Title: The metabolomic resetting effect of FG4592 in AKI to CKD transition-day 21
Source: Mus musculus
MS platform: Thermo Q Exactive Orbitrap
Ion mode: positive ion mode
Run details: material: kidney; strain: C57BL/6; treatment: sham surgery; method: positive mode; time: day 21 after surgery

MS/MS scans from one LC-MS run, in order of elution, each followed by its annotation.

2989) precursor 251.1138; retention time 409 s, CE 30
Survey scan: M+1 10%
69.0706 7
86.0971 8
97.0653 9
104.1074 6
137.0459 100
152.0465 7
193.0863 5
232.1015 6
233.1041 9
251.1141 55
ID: Ion C11H15N4O3+, likely [M+H]+ of C11H14N4O3; structure open. (p = 0.90).
Candidates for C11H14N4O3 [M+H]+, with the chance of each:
- O=C(O)CCCCCn1cnc2c(=O)[nH]cnc21 (in silico): 0.18
- Aristeromycin M, CC1CC(n2cnc3c(=O)[nH]cnc32)C(O)C1O: 0.06
- other: 0.76
Assigned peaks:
- 69.0706 C5H9+
- 86.0971 C5H12N+
- 97.0653 C6H9O+
- 137.0459 C5H5N4O+
- 152.0465 C6H6N3O2+ (C5H9NO lost)
- 233.1041 C11H13N4O2+ (H2O lost)
- 251.1141 C11H15N4O3+ (precursor)

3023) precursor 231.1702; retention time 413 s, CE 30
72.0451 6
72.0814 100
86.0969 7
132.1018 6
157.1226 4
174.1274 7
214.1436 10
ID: Ion C11H23N2O3+, likely [M+H]+ of C11H22N2O3; structure open. (p = 0.96).
Candidates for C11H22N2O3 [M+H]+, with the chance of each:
- Valylleucine, CC(C)CC(NC(=O)C(N)C(C)C)C(=O)O: 0.15
- ValylIsoleucine, CCC(C)C(NC(=O)C(N)C(C)C)C(=O)O: 0.09
- other: 0.76
Assigned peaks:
- 72.0451 C3H6NO+
- 72.0814 C4H10N+
- 86.0969 C5H12N+
- 132.1018 C6H14NO2+ (C5H9NO lost)
- 157.1226 C9H17O2+ (C2H6N2O lost)
- 214.1436 C11H20NO3+ (NH3 lost)

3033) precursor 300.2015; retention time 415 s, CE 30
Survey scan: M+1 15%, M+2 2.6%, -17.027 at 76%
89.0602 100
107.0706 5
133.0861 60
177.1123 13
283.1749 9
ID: Hexaethylene glycol, OCCOCCOCCOCCOCCOCCO; C12H26O7, [M+NH4]+. No standard was run. (p = 0.93).
Candidates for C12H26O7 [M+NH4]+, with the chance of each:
- Hexaethylene glycol, OCCOCCOCCOCCOCCOCCO: 0.93
- other: 0.07
Assigned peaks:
- 89.0602 C4H9O2+ (*CCOCCO)
- 107.0706 C4H11O3+ (*OCCOCCO)
- 133.0861 C6H13O3+ (*CCOCCOCCO)
- 283.1749 C12H27O7+ (NH3 lost)

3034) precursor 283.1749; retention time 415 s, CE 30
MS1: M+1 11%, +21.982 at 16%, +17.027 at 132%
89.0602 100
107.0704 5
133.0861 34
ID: The ion is C12H27O7+. (p = 1.00).
Assigned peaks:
- 89.0602 C4H9O2+
- 107.0704 C4H11O3+
- 133.0861 C6H13O3+

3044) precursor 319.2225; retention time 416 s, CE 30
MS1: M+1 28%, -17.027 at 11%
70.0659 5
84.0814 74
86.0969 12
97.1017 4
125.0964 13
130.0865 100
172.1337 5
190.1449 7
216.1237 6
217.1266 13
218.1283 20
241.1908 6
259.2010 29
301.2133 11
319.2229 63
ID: Ion C15H31N2O5+, likely [M+H]+ of C15H30N2O5; structure open. Likely class: Carboxylic acids and derivatives. (p = 0.96).
Assigned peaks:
- 70.0659 C4H8N+
- 84.0814 C5H10N+
- 86.0969 C5H12N+
- 97.1017 C7H13+
- 125.0964 C8H13O+
- 130.0865 C6H12NO2+
- 172.1337 C9H18NO2+
- 190.1449 C9H20NO3+
- 216.1237 C10H18NO4+
- 241.1908 C13H25N2O2+ (C2H6O3 lost)
- 259.2010 C13H27N2O3+ (C2H4O2 lost)
- 301.2133 C15H29N2O4+ (H2O lost)
- 319.2229 C15H31N2O5+ (precursor)

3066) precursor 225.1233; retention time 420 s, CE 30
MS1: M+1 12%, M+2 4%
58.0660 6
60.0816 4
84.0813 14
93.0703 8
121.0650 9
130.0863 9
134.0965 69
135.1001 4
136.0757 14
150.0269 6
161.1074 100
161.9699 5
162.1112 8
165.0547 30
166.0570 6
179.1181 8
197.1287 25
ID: Ion C11H17N2O3+, likely [M+H]+ of C11H16N2O3; structure open. (p = 0.79).
Candidates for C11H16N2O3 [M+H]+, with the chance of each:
- 2-amino-6-(2-formylpyrrol-1-yl)hexanoic acid, NC(CCCCn1cccc1C=O)C(=O)O: 0.20
- O=CNC(CCCCn1cccc1)C(=O)O (in silico): 0.05
- other: 0.75
Assigned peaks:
- 58.0660 C3H8N+
- 60.0816 C3H10N+
- 84.0813 C5H10N+
- 93.0703 C7H9+
- 121.0650 C8H9O+
- 130.0863 C6H12NO2+ (C5H5NO lost)
- 134.0965 C9H12N+ (C2H5NO3 lost)
- 136.0757 C8H10NO+ (C3H7NO2 lost)
- 161.1074 C10H13N2+ (CH2O2 + H2O lost)
- 165.0547 C9H9O3+ (C2H8N2 lost)
- 179.1181 C10H15N2O+ (CH2O2 lost)
- 197.1287 C10H17N2O2+ (CO lost)

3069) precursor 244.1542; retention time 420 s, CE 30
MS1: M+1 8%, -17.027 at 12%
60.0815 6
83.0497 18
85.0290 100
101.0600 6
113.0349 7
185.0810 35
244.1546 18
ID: [M]+ of CAR 5:1, C12H22NO4; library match, given at the level the spectrum supports. The chain is known only by its carbons and double bonds.
Assigned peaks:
- 60.0815 C3H10N+
- 83.0497 C5H7O+
- 85.0290 C4H5O2+
- 101.0600 C5H9O2+
- 185.0810 C9H13O4+ (C3H9N lost)
- 244.1546 C12H22NO4+ (precursor)

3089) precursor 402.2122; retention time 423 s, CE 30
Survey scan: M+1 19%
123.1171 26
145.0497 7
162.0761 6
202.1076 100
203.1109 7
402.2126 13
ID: The ion is C19H32NO8+. (p = 0.98).
Assigned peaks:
- 123.1171 C9H15+
- 145.0497 C6H9O4+
- 162.0761 C6H12NO4+
- 202.1076 C9H16NO4+
- 402.2126 C19H32NO8+ (precursor)

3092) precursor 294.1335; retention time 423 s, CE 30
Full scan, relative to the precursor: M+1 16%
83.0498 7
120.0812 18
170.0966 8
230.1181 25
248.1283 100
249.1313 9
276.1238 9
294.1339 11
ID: Ion C15H20NO5+, likely [M+H]+ of C15H19NO5; structure open. Likely class: Carboxylic acids and derivatives. (p = 0.92).
Assigned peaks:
- 83.0498 C5H7O+
- 120.0812 C8H10N+
- 170.0966 C12H12N+
- 230.1181 C14H16NO2+ (CH2O2 + H2O lost)
- 248.1283 C14H18NO3+ (CH2O2 lost)
- 276.1238 C15H18NO4+ (H2O lost)
- 294.1339 C15H20NO5+ (precursor)

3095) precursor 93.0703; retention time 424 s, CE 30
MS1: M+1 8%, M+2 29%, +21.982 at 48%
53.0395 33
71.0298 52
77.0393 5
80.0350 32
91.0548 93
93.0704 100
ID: No annotation.

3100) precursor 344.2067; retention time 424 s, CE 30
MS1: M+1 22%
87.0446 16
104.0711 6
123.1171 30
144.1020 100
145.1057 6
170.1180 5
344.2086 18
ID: Tentative composition C17H30NO6+. (p = 0.50).
Assigned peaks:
- 87.0446 C4H7O2+
- 104.0711 C4H10NO2+
- 123.1171 C9H15+
- 144.1020 C7H14NO2+
- 170.1180 C9H16NO2+
- 344.2086 C17H30NO6+ (precursor)

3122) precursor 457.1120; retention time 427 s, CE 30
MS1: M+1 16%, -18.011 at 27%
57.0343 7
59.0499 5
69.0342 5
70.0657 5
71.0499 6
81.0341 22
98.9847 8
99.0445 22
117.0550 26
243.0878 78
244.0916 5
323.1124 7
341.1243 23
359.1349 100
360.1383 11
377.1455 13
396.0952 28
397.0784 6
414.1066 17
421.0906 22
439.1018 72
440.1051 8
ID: Putatively flavin mononucleotide (C17H21N4O9P, [M+H]+): Cc1cc2nc3c(=O)[nH]c(=O)nc-3n(CC(O)C(O)C(O)COP(=O)(O)O)c2cc1C Stereochemistry is not determined.
Assigned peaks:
- 57.0343 C3H5O+
- 59.0499 C3H7O+
- 69.0342 C4H5O+
- 70.0657 C4H8N+
- 71.0499 C4H7O+
- 81.0341 C5H5O+
- 98.9847 H4O4P+
- 99.0445 C5H7O2+
- 117.0550 C5H9O3+
- 243.0878 C12H11N4O2+ (*n1c2nc(=O)[nH]c(=O)c-2nc2cc(C)c(C)cc21)
- 359.1349 C17H19N4O5+ (H3PO4 lost)
- 377.1455 C17H21N4O6+ (HPO3 lost)
- 396.0952 C16H19N3O7P+ (CH3NO2 lost)
- 414.1066 C16H21N3O8P+ (HNCO lost)
- 421.0906 C17H18N4O7P+ (2 H2O lost)
- 439.1018 C17H20N4O8P+ (H2O lost)

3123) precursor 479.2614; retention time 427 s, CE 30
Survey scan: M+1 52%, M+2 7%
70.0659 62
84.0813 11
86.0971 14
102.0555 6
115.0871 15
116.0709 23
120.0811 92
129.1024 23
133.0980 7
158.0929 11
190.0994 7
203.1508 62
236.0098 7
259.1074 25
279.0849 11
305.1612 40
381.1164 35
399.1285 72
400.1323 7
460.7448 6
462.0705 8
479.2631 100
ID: Ion C22H35N6O6+, likely [M+H]+ of C22H34N6O6; structure open. (p = 0.95).
Candidates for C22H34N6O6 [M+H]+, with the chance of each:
- CN(C)C(=N)NCCCC(NC(=O)C(Cc1ccccc1)NC(=O)C(N)CCC(=O)O)C(=O)O (in silico): 0.12
- CN(C)C(=N)NCCCC(NC(=O)C(CCC(=O)O)NC(=O)C(N)Cc1ccccc1)C(=O)O (in silico): 0.05
- other: 0.83
Assigned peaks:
- 70.0659 C4H8N+
- 84.0813 C5H10N+
- 86.0971 C5H12N+
- 102.0555 C4H8NO2+
- 115.0871 C5H11N2O+
- 116.0709 C5H10NO2+
- 120.0811 C8H10N+
- 129.1024 C6H13N2O+
- 133.0980 C5H13N2O2+
- 158.0929 C6H12N3O2+
- 203.1508 C8H19N4O2+
- 259.1074 C14H15N2O3+
- 279.0849 C10H11N6O4+
- 305.1612 C15H21N4O3+
- 479.2631 C22H35N6O6+ (precursor)

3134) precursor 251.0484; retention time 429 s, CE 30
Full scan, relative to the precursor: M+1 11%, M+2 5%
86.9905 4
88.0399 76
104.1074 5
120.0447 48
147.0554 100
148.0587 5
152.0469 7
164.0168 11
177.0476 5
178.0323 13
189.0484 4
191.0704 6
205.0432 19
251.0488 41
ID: Ion C11H11N2O3S+, likely [M+H]+ of C11H10N2O3S; structure open. (p = 0.97).
Candidates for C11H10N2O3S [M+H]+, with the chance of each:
- O=C(O)C1CSC2(N1)C(=O)Nc1ccccc12: 0.26
- O=C(O)C1CSC2Nc3ccccc3C(=O)N21 (in silico): 0.09
- other: 0.65
Assigned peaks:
- 86.9905 C3H3OS+
- 88.0399 C3H6NO2+
- 120.0447 C7H6NO+
- 147.0554 C8H7N2O+
- 164.0168 C8H6NOS+ (C3H5NO2 lost)
- 177.0476 C9H9N2S+ (C2H2O3 lost)
- 178.0323 C9H8NOS+ (C2H3NO2 lost)
- 189.0484 C10H9N2S+ (CH2O3 lost)
- 191.0704 C11H11O3+ (N2S lost)
- 205.0432 C10H9N2OS+ (CH2O2 lost)
- 251.0488 C11H11N2O3S+ (precursor)

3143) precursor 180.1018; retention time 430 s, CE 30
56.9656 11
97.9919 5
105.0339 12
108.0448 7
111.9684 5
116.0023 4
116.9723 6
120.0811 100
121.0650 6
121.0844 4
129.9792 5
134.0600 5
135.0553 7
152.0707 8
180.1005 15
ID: Ion C10H14NO2+, likely [M+H]+ of C10H13NO2; structure open. (p = 0.93).
Candidates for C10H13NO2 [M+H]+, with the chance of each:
- Methyl l-phenylalaninate, COC(=O)C(N)Cc1ccccc1: 0.26
- other: 0.74
Assigned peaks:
- 105.0339 C7H5O+ (C3H9NO lost)
- 108.0448 C6H6NO+ (C4H8O lost)
- 120.0811 C8H10N+ (C2H4O2 lost)
- 121.0650 C8H9O+ (C2H5NO lost)
- 134.0600 C8H8NO+ (C2H6O lost)
- 152.0707 C8H10NO2+ (C2H4 lost)
- 180.1005 C10H14NO2+ (precursor)

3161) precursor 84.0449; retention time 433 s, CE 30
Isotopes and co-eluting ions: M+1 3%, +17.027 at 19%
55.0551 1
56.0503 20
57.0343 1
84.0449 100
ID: No confident match or formula.

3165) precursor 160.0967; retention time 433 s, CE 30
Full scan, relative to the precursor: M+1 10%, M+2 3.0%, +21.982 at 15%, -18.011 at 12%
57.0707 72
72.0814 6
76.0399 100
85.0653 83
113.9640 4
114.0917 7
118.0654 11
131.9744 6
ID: Ion C7H14NO3+, likely [M+H]+ of C7H13NO3; structure open. (p = 0.98).
Candidates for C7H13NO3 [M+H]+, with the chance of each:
- Gly-C5:0, CCCCC(=O)NCC(=O)O: 0.30
- Isovalerylglycine, CC(C)CC(=O)NCC(=O)O: 0.15
- 2-methylbutyrylglycine, CCC(C)C(=O)NCC(=O)O: 0.05
- other: 0.50
Assigned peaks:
- 57.0707 C4H9+
- 72.0814 C4H10N+ (C3H4O3 lost)
- 76.0399 C2H6NO2+ (C5H8O lost)
- 85.0653 C5H9O+ (C2H5NO2 lost)
- 114.0917 C6H12NO+ (CH2O2 lost)

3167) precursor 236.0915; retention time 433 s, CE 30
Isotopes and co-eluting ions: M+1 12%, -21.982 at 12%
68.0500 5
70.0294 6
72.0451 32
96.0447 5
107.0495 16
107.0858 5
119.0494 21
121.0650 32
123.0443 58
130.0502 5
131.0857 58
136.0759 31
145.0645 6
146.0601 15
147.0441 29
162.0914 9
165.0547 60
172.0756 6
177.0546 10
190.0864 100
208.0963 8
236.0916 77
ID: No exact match. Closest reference: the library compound, O=C(O)C(Cc1ccc(O)cc1)NCCCO ([M+H]+ 240.1230), shifted by -4.0313 (-H4). Formula C12H13NO4, [M+H]+. The scaffold is a hypothesis.
Assigned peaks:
- 72.0451 C3H6NO+
- 107.0495 C7H7O+
- 119.0494 C8H7O+
- 121.0650 C8H9O+
- 123.0443 C7H7O2+
- 136.0759 C8H10NO+
- 146.0601 C9H8NO+ (C3H6O3 lost)
- 147.0441 C9H7O2+ (C3H7NO2 lost)
- 165.0547 C9H9O3+ (C3H5NO lost)
- 172.0756 C11H10NO+ (CH2O2 + H2O lost)
- 190.0864 C11H12NO2+ (CH2O2 lost)
- 236.0916 C12H14NO4+ (precursor)

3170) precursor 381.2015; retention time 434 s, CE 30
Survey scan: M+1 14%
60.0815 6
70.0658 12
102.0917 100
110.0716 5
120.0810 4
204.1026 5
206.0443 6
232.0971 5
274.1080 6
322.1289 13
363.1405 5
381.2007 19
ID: Best formula C19H28N2O6 as [M+H]+; not identified further.
Assigned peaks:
- 60.0815 C3H10N+
- 70.0658 C4H8N+
- 102.0917 C5H12NO+
- 120.0810 C8H10N+
- 204.1026 C12H14NO2+
- 206.0443 C10H8NO4+
- 232.0971 C13H14NO3+
- 322.1289 C16H20NO6+ (C3H9N lost)
- 381.2007 C19H29N2O6+ (precursor)

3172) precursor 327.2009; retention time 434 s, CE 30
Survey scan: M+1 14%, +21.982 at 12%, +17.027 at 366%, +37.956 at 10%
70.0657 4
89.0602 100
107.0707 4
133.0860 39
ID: heptaethylene glycol, OCCOCCOCCOCCOCCOCCOCCO; C14H30O8, [M+H]+. No standard was run. (p = 0.96).
Candidates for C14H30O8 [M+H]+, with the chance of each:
- heptaethylene glycol, OCCOCCOCCOCCOCCOCCOCCO: 0.96
- other: 0.04
Assigned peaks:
- 89.0602 C4H9O2+ (*CCOCCO)
- 107.0707 C4H11O3+ (*OCCOCCO)
- 133.0860 C6H13O3+ (*CCOCCOCCO)
